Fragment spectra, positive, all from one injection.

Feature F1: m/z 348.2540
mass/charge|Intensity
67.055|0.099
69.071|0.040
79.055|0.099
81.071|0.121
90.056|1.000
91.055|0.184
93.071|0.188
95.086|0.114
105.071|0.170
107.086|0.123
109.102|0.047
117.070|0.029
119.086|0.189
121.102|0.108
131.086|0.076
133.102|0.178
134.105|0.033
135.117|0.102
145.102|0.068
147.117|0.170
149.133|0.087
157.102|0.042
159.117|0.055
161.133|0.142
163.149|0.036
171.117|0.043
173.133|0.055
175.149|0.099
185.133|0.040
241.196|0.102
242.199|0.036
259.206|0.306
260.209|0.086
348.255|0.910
The ion is C21H34NO3+. Class: Carboxylic acids and derivatives. Confidence 1.00. Retention time: 1276 s.
Fragment ions: 67.055 C5H7+ | 69.071 C5H9+ | 79.055 C6H7+ | 81.071 C6H9+ | 90.056 C3H8NO2+ | 91.055 C7H7+ | 93.071 C7H9+ | 95.086 C7H11+ | 105.071 C8H9+ | 107.086 C8H11+ | 109.102 C8H13+ | 119.086 C9H11+ | 121.102 C9H13+ | 131.086 C10H11+ | 133.102 C10H13+ | 135.117 C10H15+ | 145.102 C11H13+ | 147.117 C11H15+ | 149.133 C11H17+ loss of C10H17NO3 | 157.102 C12H13+ loss of C9H21NO3 | 159.117 C12H15+ loss of C9H19NO3 | 161.133 C12H17+ loss of C9H17NO3 | 171.117 C13H15+ loss of C8H19NO3 | 173.133 C13H17+ loss of C8H17NO3 | 175.149 C13H19+ loss of C8H15NO3 | 185.133 C14H17+ loss of C7H17NO3 | 241.196 C18H25+ loss of C3H9NO3 | 259.206 C18H27O+ loss of C3H7NO2 | 348.255 C21H34NO3+ (precursor)

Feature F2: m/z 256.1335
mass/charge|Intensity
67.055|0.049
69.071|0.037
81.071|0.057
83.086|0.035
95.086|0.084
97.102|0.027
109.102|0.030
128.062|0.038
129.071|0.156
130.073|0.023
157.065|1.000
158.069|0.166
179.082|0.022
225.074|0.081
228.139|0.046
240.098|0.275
The ion is C16H18NO2+. Confidence 0.98. Retention time: 1277 s.
Fragment ions: 67.055 C5H7+ loss of C11H11NO2 | 81.071 C6H9+ loss of C10H9NO2 | 95.086 C7H11+ loss of C9H7NO2 | 129.071 C10H9+ loss of C6H9NO2 | 157.065 C11H9O+ loss of C5H9NO | 228.139 C15H18NO+ loss of CO

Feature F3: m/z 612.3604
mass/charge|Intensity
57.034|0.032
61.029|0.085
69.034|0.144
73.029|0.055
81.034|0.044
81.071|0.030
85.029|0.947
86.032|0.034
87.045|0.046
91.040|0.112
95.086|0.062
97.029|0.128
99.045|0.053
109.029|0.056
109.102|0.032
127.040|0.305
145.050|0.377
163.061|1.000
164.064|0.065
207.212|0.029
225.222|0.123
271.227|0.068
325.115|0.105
Likely formula C28H50O13 ([M+NH4]+, ion C28H54NO13+). Class: Fatty Acyls. Confidence 0.96. Retention time: 1278 s.
Fragment ions: 61.029 C2H5O2+ | 69.034 C4H5O+ | 73.029 C3H5O2+ | 81.034 C5H5O+ | 85.029 C4H5O2+ | 87.045 C4H7O2+ | 91.040 C3H7O3+ | 95.086 C7H11+ | 97.029 C5H5O2+ | 99.045 C5H7O2+ | 109.029 C6H5O2+ | 127.040 C6H7O3+ | 145.050 C6H9O4+ | 163.061 C6H11O5+ | 225.222 C15H29O+ | 325.115 C12H21O10+

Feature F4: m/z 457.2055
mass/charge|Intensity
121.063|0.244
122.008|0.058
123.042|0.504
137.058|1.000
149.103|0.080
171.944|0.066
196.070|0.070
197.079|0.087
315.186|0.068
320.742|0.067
No confident match or formula. Retention time: 1279 s.

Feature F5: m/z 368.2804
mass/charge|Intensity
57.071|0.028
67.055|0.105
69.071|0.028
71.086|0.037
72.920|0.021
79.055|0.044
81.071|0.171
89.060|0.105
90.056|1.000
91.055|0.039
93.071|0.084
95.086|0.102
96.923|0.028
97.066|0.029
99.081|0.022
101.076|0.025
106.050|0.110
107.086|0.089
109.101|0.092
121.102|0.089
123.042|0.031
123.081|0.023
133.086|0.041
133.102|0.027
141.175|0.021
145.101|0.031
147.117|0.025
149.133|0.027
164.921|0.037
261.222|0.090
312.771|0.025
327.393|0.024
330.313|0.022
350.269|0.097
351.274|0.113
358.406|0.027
The ion is C21H38NO4+. Class: Carboxylic acids and derivatives. Confidence 1.00. Retention time: 1284 s.
Fragment ions: 67.055 C5H7+ | 79.055 C6H7+ | 81.071 C6H9+ | 90.056 C3H8NO2+ | 93.071 C7H9+ | 95.086 C7H11+ | 106.050 C3H8NO3+ | 107.086 C8H11+ | 109.101 C8H13+ | 121.102 C9H13+ | 261.222 C18H29O+ loss of C3H9NO3

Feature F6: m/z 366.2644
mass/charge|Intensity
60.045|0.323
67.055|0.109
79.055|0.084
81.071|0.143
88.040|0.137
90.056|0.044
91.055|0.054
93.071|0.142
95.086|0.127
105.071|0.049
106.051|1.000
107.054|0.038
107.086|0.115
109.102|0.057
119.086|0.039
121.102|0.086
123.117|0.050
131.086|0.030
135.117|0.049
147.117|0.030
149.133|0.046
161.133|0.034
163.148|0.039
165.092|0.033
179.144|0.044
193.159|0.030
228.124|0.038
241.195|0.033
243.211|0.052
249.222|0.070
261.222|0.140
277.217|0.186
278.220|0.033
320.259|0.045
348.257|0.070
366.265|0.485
Likely formula C21H35NO4 ([M+H]+, ion C21H36NO4+). Class: Carboxylic acids and derivatives. Confidence 0.96. Retention time: 1285 s.
Fragment ions: 60.045 C2H6NO+ | 67.055 C5H7+ | 79.055 C6H7+ | 81.071 C6H9+ | 88.040 C3H6NO2+ | 90.056 C3H8NO2+ | 91.055 C7H7+ | 93.071 C7H9+ | 95.086 C7H11+ | 105.071 C8H9+ | 106.051 C3H8NO3+ | 107.086 C8H11+ | 109.102 C8H13+ | 121.102 C9H13+ | 123.117 C9H15+ | 135.117 C10H15+ | 149.133 C11H17+ | 179.144 C12H19O+ loss of C9H17NO3 | 243.211 C18H27+ loss of C3H9NO4 | 249.222 C17H29O+ loss of C4H7NO3 | 261.222 C18H29O+ loss of C3H7NO3 | 277.217 C18H29O2+ loss of C3H7NO2 | 366.265 C21H36NO4+ (precursor)

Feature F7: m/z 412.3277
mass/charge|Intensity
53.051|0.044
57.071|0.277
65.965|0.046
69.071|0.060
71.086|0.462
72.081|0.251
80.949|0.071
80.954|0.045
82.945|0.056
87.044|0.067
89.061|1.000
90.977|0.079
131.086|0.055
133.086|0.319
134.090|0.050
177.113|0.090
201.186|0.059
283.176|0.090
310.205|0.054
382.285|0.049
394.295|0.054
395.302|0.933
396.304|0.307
The ion is C20H46NO7+. Class: Organooxygen compounds. Confidence 1.00. Retention time: 1285 s.
Fragment ions: 57.071 C4H9+ | 69.071 C5H9+ | 71.086 C5H11+ | 87.044 C4H7O2+ | 89.061 C4H9O2+ | 131.086 C10H11+ | 133.086 C6H13O3+ | 177.113 C8H17O4+ | 201.186 C12H25O2+ | 283.176 C12H27O7+ loss of C8H19N | 395.302 C20H43O7+ loss of NH3

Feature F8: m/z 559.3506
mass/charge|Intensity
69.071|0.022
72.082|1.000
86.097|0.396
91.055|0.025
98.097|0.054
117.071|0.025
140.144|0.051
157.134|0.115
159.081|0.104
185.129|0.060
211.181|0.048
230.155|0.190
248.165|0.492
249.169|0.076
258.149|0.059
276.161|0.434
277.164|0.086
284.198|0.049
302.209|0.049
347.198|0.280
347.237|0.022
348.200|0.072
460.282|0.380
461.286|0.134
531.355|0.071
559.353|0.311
Likely formula C30H46N4O6 ([M+H]+, ion C30H47N4O6+). Class: Peptidomimetics. Confidence 0.98. Retention time: 1287 s.
Fragment ions: 72.082 C4H10N+ | 86.097 C5H12N+ | 98.097 C6H12N+ | 140.144 C9H18N+ | 157.134 C8H17N2O+ | 159.081 C11H11O+ | 185.129 C9H17N2O2+ | 230.155 C15H20NO+ | 248.165 C15H22NO2+ | 258.149 C16H20NO2+ | 276.161 C16H22NO3+ | 284.198 C14H26N3O3+ | 302.209 C14H28N3O4+ | 347.198 C19H27N2O4+ | 460.282 C25H38N3O5+ loss of C5H9NO | 559.353 C30H47N4O6+ (precursor)

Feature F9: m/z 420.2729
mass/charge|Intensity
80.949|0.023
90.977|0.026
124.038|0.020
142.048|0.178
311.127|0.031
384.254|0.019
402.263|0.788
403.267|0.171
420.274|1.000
Likely formula C22H39NO5 ([M+Na]+, ion C22H39NNaO5+). Confidence 0.97. Retention time: 1289 s.
Fragment ions: 142.048 C4H9NNaO3+ | 402.263 C22H37NNaO4+ loss of H2O | 420.274 C22H39NNaO5+ (precursor)

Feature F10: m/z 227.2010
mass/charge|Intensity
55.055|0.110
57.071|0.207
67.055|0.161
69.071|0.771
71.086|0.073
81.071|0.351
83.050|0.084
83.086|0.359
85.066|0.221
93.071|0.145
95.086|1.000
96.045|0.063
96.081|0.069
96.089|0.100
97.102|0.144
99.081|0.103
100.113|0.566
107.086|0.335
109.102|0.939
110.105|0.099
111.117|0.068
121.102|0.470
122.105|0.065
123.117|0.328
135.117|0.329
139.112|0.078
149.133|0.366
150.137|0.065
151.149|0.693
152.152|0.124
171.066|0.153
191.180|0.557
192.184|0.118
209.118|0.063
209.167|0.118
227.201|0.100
Likely formula C14H26O2 ([M+H]+, ion C14H27O2+). Confidence 0.93. Retention time: 1292 s.
Fragment ions: 55.055 C4H7+ loss of C10H20O2 | 57.071 C4H9+ loss of C10H18O2 | 67.055 C5H7+ loss of C9H20O2 | 69.071 C5H9+ loss of C9H18O2 | 71.086 C5H11+ loss of C9H16O2 | 81.071 C6H9+ loss of C8H18O2 | 83.050 C5H7O+ loss of C9H20O | 83.086 C6H11+ loss of C8H16O2 | 85.066 C5H9O+ loss of C9H18O | 93.071 C7H9+ loss of C7H18O2 | 95.086 C7H11+ loss of C7H16O2 | 97.102 C7H13+ loss of C7H14O2 | 99.081 C6H11O+ loss of C8H16O | 107.086 C8H11+ loss of C6H16O2 | 109.102 C8H13+ loss of C6H14O2 | 111.117 C8H15+ loss of C6H12O2 | 121.102 C9H13+ loss of C5H14O2 | 123.117 C9H15+ loss of C5H12O2 | 139.112 C9H15O+ loss of C5H12O | 149.133 C11H17+ loss of C3H10O2 | 151.149 C11H19+ loss of C3H8O2 | 191.180 C14H23+ loss of 2 H2O | 227.201 C14H27O2+ (precursor)

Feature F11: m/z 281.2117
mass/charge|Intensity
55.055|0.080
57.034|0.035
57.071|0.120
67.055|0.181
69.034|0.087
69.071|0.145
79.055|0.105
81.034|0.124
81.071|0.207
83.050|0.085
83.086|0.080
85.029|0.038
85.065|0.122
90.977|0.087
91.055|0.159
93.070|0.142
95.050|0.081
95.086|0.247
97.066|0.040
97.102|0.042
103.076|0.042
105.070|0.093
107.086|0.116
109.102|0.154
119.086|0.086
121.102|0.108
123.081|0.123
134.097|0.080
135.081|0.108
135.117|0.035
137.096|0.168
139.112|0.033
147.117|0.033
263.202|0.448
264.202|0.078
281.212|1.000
Level 3: related to FA 18:3;O, with -CH2 (-14.0157 Da). 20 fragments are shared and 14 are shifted. That gives C17H28O3 ([M+H]+). Suggests one CH2 fewer (demethylated form or lower homolog). The formula is firmer than the structure. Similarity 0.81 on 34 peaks. Retention time: 1295 s.
Fragment ions: 55.055 C4H7+ | 57.034 C3H5O+ | 57.071 C4H9+ | 67.055 C5H7+ | 69.034 C4H5O+ | 69.071 C5H9+ | 79.055 C6H7+ | 81.034 C5H5O+ | 81.071 C6H9+ | 83.050 C5H7O+ loss of C12H22O2 | 83.086 C6H11+ loss of C11H18O3 | 85.065 C5H9O+ loss of C12H20O2 | 91.055 C7H7+ loss of C10H22O3 | 93.070 C7H9+ loss of C10H20O3 | 95.050 C6H7O+ loss of C11H22O2 | 95.086 C7H11+ loss of C10H18O3 | 97.066 C6H9O+ loss of C11H20O2 | 97.102 C7H13+ loss of C10H16O3 | 105.070 C8H9+ loss of C9H20O3 | 107.086 C8H11+ loss of C9H18O3 | 109.102 C8H13+ loss of C9H16O3 | 119.086 C9H11+ loss of C8H18O3 | 121.102 C9H13+ loss of C8H16O3 | 123.081 C8H11O+ loss of C9H18O2 | 135.117 C10H15+ loss of C7H14O3 | 137.096 C9H13O+ loss of C8H16O2 | 139.112 C9H15O+ loss of C8H14O2 | 147.117 C11H15+ loss of C6H14O3 | 263.202 C17H27O2+ loss of H2O | 281.212 C17H29O3+ (precursor)

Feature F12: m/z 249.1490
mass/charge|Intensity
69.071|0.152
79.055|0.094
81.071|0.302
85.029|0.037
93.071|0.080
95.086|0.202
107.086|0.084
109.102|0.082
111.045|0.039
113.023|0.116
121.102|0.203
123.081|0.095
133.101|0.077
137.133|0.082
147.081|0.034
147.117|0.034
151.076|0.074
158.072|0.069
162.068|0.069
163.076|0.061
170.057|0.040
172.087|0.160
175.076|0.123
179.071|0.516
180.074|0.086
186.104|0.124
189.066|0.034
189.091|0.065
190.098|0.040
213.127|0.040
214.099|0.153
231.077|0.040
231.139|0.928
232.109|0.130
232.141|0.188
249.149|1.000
The ion is C15H21O3+. Confidence 1.00. Retention time: 1296 s.
Fragment ions: 69.071 C5H9+ loss of C10H12O3 | 79.055 C6H7+ loss of C9H14O3 | 81.071 C6H9+ loss of C9H12O3 | 93.071 C7H9+ loss of C8H12O3 | 95.086 C7H11+ loss of C8H10O3 | 107.086 C8H11+ loss of C7H10O3 | 109.102 C8H13+ loss of C7H8O3 | 111.045 C6H7O2+ loss of C9H14O | 113.023 C5H5O3+ loss of C10H16 | 121.102 C9H13+ loss of C6H8O3 | 123.081 C8H11O+ loss of C7H10O2 | 133.101 C10H13+ loss of C5H8O3 | 137.133 C10H17+ loss of C5H4O3 | 151.076 C9H11O2+ loss of C6H10O | 163.076 C10H11O2+ loss of C5H10O | 175.076 C11H11O2+ loss of C4H10O | 179.071 C10H11O3+ loss of C5H10 | 186.104 C13H14O+• | 189.091 C12H13O2+ loss of C3H8O | 231.139 C15H19O2+ loss of H2O | 249.149 C15H21O3+ (precursor)

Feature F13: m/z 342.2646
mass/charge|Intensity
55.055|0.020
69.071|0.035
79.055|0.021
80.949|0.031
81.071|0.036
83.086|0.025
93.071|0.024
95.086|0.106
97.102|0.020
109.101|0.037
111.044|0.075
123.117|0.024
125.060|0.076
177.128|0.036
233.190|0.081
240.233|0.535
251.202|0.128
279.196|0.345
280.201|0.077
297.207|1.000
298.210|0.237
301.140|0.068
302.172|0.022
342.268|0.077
The ion is C19H36NO4+. Confidence 1.00. Retention time: 1297 s.
Fragment ions: 95.086 C7H11+ | 111.044 C6H7O2+ | 125.060 C7H9O2+ | 240.233 C15H30NO+ loss of C4H6O3 | 251.202 C16H27O2+ loss of C3H9NO2 | 279.196 C17H27O3+ loss of C2H9NO | 297.207 C17H29O4+ loss of C2H7N | 342.268 C19H36NO4+ (precursor)

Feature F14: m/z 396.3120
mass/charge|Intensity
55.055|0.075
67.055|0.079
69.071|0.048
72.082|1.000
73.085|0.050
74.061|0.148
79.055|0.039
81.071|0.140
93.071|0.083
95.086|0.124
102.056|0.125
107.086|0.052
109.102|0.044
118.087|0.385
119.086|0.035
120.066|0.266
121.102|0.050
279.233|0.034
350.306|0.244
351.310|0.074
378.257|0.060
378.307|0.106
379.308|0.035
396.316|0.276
Level 3: related to FA 15:2 amide of valine, with +C3H6O (+58.0419 Da). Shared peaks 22, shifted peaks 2. Ion C23H42NO4+, neutral C23H41NO4. The scaffold is a hypothesis. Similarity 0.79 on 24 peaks. Retention time: 1299 s.
Fragment ions: 55.055 C4H7+ | 67.055 C5H7+ | 69.071 C5H9+ | 72.082 C4H10N+ | 74.061 C3H8NO+ | 79.055 C6H7+ | 81.071 C6H9+ | 93.071 C7H9+ | 95.086 C7H11+ | 102.056 C4H8NO2+ | 107.086 C8H11+ | 109.102 C8H13+ | 118.087 C5H12NO2+ | 119.086 C9H11+ | 120.066 C4H10NO3+ | 121.102 C9H13+ | 279.233 C18H31O2+ loss of C5H11NO2 | 350.306 C22H40NO2+ loss of CH2O2 | 396.316 C23H42NO4+ (precursor)

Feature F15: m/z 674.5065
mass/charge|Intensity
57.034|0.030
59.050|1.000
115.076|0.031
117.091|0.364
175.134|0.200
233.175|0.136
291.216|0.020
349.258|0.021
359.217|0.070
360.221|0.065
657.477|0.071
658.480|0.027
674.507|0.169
Best structure, with high confidence: PPG (11), CC(O)COC(C)COC(C)COC(C)COC(C)COC(C)COC(C)COC(C)COC(C)COC(C)COC(C)CO (C33H68O12, [M+NH4]+). Class: Organooxygen compounds. Confidence 0.92. Retention time: 1303 s.
Ranked candidates for C33H68O12 [M+NH4]+: PPG (11), CC(O)COC(C)COC(C)COC(C)COC(C)COC(C)COC(C)COC(C)COC(C)COC(C)COC(C)CO: 0.92 | other: 0.08
Fragment ions: 59.050 C3H7O+ | 117.091 C6H13O2+ | 175.134 C9H19O3+ | 674.507 C33H72NO12+ (precursor)

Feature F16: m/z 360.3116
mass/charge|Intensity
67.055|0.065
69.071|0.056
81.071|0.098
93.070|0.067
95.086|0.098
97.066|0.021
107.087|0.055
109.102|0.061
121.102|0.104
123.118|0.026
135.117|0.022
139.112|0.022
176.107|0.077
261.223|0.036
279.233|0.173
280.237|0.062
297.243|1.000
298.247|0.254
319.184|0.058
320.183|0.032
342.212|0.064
Likely formula C20H38O4 ([M+NH4]+, ion C20H42NO4+). Confidence 0.95. Retention time: 1304 s.
Fragment ions: 67.055 C5H7+ | 69.071 C5H9+ | 81.071 C6H9+ | 93.070 C7H9+ | 95.086 C7H11+ | 107.087 C8H11+ | 109.102 C8H13+ | 121.102 C9H13+ | 279.233 C18H31O2+ loss of C2H11NO2 | 297.243 C18H33O3+ loss of C2H9NO

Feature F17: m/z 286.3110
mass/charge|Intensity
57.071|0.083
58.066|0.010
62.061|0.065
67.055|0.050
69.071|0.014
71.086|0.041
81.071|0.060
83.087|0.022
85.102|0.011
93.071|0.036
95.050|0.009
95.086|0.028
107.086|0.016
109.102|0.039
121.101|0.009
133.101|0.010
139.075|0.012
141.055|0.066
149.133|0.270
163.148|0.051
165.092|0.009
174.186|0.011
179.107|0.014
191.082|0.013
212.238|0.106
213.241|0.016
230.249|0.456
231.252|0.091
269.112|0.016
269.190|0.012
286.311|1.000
The ion is C18H40NO+. Confidence 0.99. Retention time: 1306 s.
Fragment ions: 57.071 C4H9+ | 62.061 C2H8NO+ | 67.055 C5H7+ | 71.086 C5H11+ | 81.071 C6H9+ | 83.087 C6H11+ | 95.086 C7H11+ loss of C11H29NO | 109.102 C8H13+ loss of C10H27NO | 212.238 C14H30N+ loss of C4H10O | 230.249 C14H32NO+ loss of C4H8 | 286.311 C18H40NO+ (precursor)

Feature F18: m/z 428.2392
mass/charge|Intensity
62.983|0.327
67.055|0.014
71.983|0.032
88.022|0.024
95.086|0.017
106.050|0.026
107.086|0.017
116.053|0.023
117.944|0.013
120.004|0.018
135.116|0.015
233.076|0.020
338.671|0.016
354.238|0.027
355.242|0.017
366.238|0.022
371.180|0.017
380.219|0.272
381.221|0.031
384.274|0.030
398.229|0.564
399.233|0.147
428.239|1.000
Unassigned. Retention time: 1309 s.

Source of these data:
Organism: Cyrtopodium glutiniferum
Acquired on: Q Exactive Plus
Preparation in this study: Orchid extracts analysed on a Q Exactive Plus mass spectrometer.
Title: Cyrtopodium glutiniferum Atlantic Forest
